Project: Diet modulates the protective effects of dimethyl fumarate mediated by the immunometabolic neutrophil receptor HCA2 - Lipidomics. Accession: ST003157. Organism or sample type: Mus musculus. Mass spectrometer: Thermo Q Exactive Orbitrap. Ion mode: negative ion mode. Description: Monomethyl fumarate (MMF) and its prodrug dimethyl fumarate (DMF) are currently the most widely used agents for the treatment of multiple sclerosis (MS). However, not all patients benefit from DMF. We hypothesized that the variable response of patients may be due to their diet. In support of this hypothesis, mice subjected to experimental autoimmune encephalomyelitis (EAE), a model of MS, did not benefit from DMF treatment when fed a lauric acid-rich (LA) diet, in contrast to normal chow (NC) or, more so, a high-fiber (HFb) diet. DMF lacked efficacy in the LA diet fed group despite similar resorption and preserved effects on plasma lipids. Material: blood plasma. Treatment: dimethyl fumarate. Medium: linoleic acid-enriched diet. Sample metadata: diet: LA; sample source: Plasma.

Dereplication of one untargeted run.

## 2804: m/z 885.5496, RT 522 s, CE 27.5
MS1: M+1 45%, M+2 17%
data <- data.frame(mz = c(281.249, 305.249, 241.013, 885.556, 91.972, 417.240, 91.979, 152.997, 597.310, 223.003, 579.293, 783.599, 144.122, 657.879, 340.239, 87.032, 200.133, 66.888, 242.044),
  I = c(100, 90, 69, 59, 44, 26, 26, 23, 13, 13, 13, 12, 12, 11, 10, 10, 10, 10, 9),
  label = c("C18H33O2-", "C20H33O2-", "C6H10O8P-", "C47H82O13P- precursor", NA, NA, NA, "C3H6O5P-", "C27H50O12P-", NA, "C27H48O11P-", NA, NA, NA, NA, NA, NA, NA, NA))
Assignment: PI 18:1_20:3, C47H83O13P, [M-H]-; phosphatidylinositol by its class-specific fragments.

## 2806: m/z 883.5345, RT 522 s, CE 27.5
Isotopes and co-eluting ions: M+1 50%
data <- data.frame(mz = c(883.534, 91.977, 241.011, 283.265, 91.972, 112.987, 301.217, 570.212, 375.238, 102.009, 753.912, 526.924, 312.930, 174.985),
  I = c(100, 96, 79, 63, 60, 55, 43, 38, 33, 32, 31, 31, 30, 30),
  label = c("C47H80O13P- precursor", NA, "C6H10O8P-", "C18H35O2-", NA, "C4HO4-", "C20H29O2-", NA, "C19H35O7-", NA, NA, NA, NA, NA))
Assignment: Lipid: PI 18:0_20:5 (C47H81O13P, [M-H]-).

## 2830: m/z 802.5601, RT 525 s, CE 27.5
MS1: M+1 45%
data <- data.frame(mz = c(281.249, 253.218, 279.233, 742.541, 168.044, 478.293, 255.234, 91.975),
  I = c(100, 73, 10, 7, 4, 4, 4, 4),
  label = c("C18H33O2-", "C16H29O2-", "C18H31O2-", "C41H77NO8P- (loss of C2H4O2)", "C4H11NO4P-", "C23H45NO7P-", "C16H31O2-", NA))
Assignment: Level 3: PC 16:1_18:1 | C42H80NO8P | [M+HCOO]-.

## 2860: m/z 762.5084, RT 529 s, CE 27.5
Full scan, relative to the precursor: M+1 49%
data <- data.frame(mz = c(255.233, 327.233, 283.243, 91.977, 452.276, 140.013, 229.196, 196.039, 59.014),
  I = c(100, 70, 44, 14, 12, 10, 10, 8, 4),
  label = c("C16H31O2-", NA, "C21H31-", NA, "C21H43NO7P-", "C2H7NO4P-", "C17H25-", "C5H11NO5P-", "C2H3O2-"))
Assignment: phosphatidylethanolamine; PE 16:0_22:6; C43H74NO8P; [M-H]-.

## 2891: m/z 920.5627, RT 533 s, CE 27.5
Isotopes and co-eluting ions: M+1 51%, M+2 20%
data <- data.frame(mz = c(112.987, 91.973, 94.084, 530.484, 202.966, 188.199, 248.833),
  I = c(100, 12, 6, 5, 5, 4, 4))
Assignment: Composition C48H84NNaO12P-; not identified further. This ion alone may not settle the call.

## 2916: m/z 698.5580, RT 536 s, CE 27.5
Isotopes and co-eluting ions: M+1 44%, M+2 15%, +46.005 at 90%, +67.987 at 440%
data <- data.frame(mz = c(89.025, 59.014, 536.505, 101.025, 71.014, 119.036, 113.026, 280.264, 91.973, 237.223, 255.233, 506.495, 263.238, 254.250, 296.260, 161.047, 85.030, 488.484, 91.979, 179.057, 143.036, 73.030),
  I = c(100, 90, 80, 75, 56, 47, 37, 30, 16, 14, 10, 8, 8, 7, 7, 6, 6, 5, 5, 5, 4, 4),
  label = c("C3H5O3-", "C2H3O2-", "C34H66NO3-", "C4H5O3-", "C3H3O2-", "C4H7O4-", "C5H5O3-", "C18H34NO-", NA, "C16H29O-", "C16H31O2-", "C33H64NO2-", "C18H31O-", "C16H32NO-", "C18H34NO2-", "C6H9O5-", "C4H5O2-", "C33H62NO-", NA, "C6H11O6-", "C6H7O4-", NA))
Assignment: Lipid HexCer 34:1;O2 (C40H77NO8, [M-H]-); chains and positions are not fixed.

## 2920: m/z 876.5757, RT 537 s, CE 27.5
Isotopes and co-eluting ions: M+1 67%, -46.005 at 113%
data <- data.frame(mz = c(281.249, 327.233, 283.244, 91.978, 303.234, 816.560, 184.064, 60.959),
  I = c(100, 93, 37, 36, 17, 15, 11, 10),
  label = c("C18H33O2-", NA, "C21H31-", NA, "C20H31O2-", "C47H79NO8P- (loss of C2H4O2)", NA, NA))
Assignment: PC 18:1_22:6, C48H82NO8P, [M+HCOO]-; phosphatidylcholine by its class-specific fragments.

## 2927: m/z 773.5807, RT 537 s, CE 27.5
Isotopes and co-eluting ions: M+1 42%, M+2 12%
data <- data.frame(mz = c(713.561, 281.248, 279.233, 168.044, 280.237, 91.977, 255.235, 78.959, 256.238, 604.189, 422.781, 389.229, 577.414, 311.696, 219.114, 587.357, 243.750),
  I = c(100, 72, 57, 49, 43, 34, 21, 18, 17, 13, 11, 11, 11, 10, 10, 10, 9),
  label = c("C40H78N2O6P- (loss of C2H4O2)", "C18H33O2-", "C18H31O2-", "C4H11NO4P-", NA, NA, "C16H31O2-", "O3P-", NA, NA, NA, NA, NA, NA, "C12H15N2O2-", NA, NA))
Assignment: Level 3: SM 36:2;O2 | C41H81N2O6P | [M+HCOO]-.

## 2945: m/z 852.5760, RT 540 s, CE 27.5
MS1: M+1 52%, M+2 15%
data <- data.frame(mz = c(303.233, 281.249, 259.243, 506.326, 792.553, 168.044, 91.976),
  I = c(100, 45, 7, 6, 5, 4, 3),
  label = c("C20H31O2-", "C18H33O2-", "C19H31-", "C25H49NO7P-", "C45H79NO8P- (loss of C2H4O2)", "C4H11NO4P-", NA))
Assignment: Lipid: PC 18:1_20:4 (C46H82NO8P, [M+HCOO]-).

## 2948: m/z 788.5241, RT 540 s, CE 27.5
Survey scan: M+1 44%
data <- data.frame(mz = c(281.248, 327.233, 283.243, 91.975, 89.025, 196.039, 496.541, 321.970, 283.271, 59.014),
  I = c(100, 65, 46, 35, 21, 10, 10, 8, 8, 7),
  label = c("C18H33O2-", NA, "C21H31-", NA, "C3H5O3-", "C5H11NO5P-", NA, NA, NA, "C2H3O2-"))
Assignment: phosphatidylethanolamine; PE 18:1_22:6; C45H76NO8P; [M-H]-.

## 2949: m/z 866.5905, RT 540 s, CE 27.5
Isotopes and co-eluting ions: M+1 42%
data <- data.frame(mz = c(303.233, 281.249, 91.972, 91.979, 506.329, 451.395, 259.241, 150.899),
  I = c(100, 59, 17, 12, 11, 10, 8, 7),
  label = c("C20H31O2-", "C18H33O2-", NA, NA, "C25H49NO7P-", NA, NA, NA))
Assignment: Composition C48H85NO10P-; not identified further.

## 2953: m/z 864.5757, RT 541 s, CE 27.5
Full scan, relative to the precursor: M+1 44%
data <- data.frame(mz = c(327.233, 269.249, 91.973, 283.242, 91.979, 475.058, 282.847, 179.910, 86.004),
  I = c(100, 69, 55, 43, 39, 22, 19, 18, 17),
  label = c(NA, "C17H33O2-", NA, "C21H31-", NA, NA, NA, NA, NA))
Assignment: Tentative composition C48H83NO10P-.

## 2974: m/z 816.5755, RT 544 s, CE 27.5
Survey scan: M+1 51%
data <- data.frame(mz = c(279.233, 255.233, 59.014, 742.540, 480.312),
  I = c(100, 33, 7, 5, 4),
  label = c("C18H31O2-", "C16H31O2-", "C2H3O2-", "C41H77NO8P- (loss of C3H6O2)", "C23H47NO7P-"))
Assignment: [M+CH3COO]- of PC 16:0_18:2, C42H80NO8P (rule-based lipid annotation).

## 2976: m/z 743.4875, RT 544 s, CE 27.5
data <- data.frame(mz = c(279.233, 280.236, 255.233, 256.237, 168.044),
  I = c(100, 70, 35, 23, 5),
  label = c("C18H31O2-", NA, "C16H31O2-", NA, NA))
Assignment: Composition C40H72O10P-; not identified further.

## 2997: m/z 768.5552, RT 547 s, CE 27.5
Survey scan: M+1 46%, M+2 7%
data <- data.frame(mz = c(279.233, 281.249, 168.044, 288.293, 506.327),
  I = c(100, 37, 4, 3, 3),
  label = c("C18H31O2-", "C18H33O2-", NA, NA, NA))
Assignment: Ion C43H79NO8P-, likely [M-H]- of C43H80NO8P; structure open.
Possible structures for C43H80NO8P [M-H]- (probability): PE-NMe2(18:2(9Z,12Z)/18:1(9Z)), CCCCCC=CCC=CCCCCCCCC(=O)OCC(COP(=O)(O)OCCN(C)C)OC(=O)CCCCCCCC=CCCCCCCCC: 0.14; PE-NMe2(18:1(9Z)/18:2(9Z,12Z)), CCCCCC=CCC=CCCCCCCCC(=O)OC(COC(=O)CCCCCCCC=CCCCCCCCC)COP(=O)(O)OCCN(C)C: 0.03; not listed: 0.83

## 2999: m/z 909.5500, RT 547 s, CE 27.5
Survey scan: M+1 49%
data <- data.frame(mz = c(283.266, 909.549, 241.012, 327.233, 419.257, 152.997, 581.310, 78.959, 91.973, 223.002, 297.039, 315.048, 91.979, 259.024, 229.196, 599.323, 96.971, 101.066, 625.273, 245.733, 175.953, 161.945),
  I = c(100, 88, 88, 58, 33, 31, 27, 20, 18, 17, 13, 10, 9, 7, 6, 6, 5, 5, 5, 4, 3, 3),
  label = c("C18H35O2-", "C49H82O13P- precursor", "C6H10O8P-", NA, NA, "C3H6O5P-", "C27H50O11P-", "O3P-", NA, "C6H8O7P-", "C9H14O9P-", NA, NA, NA, "C17H25-", NA, "H2O4P-", NA, NA, NA, NA, NA))
Assignment: phosphatidylinositol; PI 18:0_22:6; C49H83O13P; [M-H]-.

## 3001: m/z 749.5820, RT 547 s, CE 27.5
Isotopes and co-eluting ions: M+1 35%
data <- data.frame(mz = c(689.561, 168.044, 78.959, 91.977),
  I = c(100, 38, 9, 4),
  label = c("C38H78N2O6P- (loss of C2H4O2)", "C4H11NO4P-", "O3P-", NA))
Assignment: Lipid: SM 34:0;O2 (C39H81N2O6P, [M+HCOO]-).

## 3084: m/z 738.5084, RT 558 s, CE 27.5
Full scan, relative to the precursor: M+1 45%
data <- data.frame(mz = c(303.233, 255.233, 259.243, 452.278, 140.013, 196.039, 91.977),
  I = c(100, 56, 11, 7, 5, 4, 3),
  label = c("C20H31O2-", "C16H31O2-", "C19H31-", "C21H43NO7P-", "C2H7NO4P-", "C5H11NO5P-", NA))
Assignment: [M-H]- of PE 16:0_20:4, C41H74NO8P (rule-based lipid annotation).

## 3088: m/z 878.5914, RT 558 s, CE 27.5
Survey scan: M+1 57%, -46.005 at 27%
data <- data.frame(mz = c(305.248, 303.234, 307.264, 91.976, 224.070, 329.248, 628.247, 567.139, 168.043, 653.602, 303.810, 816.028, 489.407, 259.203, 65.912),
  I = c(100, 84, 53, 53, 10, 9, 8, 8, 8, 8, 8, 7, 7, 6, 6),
  label = c("C20H33O2-", "C20H31O2-", "C20H35O2-", NA, "C7H15NO5P-", "C22H33O2-", NA, NA, "C4H11NO4P-", NA, NA, NA, "C28H58O4P-", NA, NA))
Assignment: Composition C49H85NO10P-; not identified further.

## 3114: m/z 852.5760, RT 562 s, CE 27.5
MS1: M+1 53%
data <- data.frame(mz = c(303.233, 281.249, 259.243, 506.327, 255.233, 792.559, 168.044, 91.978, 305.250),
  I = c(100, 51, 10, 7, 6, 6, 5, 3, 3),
  label = c("C20H31O2-", "C18H33O2-", "C19H31-", "C25H49NO7P-", "C16H31O2-", "C45H79NO8P- (loss of C2H4O2)", "C4H11NO4P-", NA, NA))
Assignment: Head-group and chain ions give phosphatidylcholine: PC 18:1_20:4, C46H82NO8P, [M+HCOO]-.

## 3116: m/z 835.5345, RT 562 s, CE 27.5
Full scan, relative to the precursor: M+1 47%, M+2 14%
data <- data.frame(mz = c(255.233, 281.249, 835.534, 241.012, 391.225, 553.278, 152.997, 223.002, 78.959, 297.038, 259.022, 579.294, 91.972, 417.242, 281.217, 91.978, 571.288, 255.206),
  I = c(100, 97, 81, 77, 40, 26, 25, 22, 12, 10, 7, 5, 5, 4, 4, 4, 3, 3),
  label = c("C16H31O2-", "C18H33O2-", "C43H80O13P- precursor", "C6H10O8P-", "C19H36O6P-", "C25H46O11P-", "C3H6O5P-", "C6H8O7P-", "O3P-", NA, NA, "C27H48O11P-", NA, NA, NA, NA, NA, NA))
Assignment: [M-H]- of PI 16:0_18:1, C43H81O13P (rule-based lipid annotation).

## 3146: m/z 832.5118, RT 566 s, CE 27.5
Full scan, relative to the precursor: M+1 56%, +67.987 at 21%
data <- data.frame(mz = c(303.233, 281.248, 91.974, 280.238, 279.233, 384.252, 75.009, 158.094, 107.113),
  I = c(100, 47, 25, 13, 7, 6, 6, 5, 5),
  label = c(NA, NA, NA, NA, NA, NA, "C2H3O3-", NA, NA))
Assignment: Lipid PE 38:5 (C43H76NO8P, [M-H+HCOONa]-); chains and positions are not fixed. This ion alone may not settle the call.

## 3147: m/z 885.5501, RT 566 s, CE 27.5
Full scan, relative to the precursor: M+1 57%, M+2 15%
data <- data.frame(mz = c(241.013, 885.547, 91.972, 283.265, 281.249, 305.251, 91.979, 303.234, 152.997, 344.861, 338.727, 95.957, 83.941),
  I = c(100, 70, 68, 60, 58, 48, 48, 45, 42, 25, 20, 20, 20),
  label = c("C6H10O8P-", "C47H82O13P- precursor", NA, "C18H35O2-", "C18H33O2-", "C20H33O2-", NA, "C20H31O2-", "C3H6O5P-", NA, NA, NA, NA))
Assignment: Level 3: PI 38:4 | C47H83O13P | [M-H]-.

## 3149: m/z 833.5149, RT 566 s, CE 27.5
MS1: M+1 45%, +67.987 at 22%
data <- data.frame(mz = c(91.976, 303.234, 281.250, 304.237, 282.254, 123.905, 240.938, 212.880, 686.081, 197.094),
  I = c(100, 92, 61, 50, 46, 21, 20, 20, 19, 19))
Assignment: Unassigned.

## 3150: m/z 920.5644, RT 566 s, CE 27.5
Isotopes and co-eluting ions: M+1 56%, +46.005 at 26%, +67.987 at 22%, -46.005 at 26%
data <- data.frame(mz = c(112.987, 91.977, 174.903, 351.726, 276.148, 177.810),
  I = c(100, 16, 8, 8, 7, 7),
  label = c(NA, NA, NA, NA, "C12H22NO6-", NA))
Assignment: Composition C48H84NNaO12P-; not identified further. This ion alone may not settle the call.
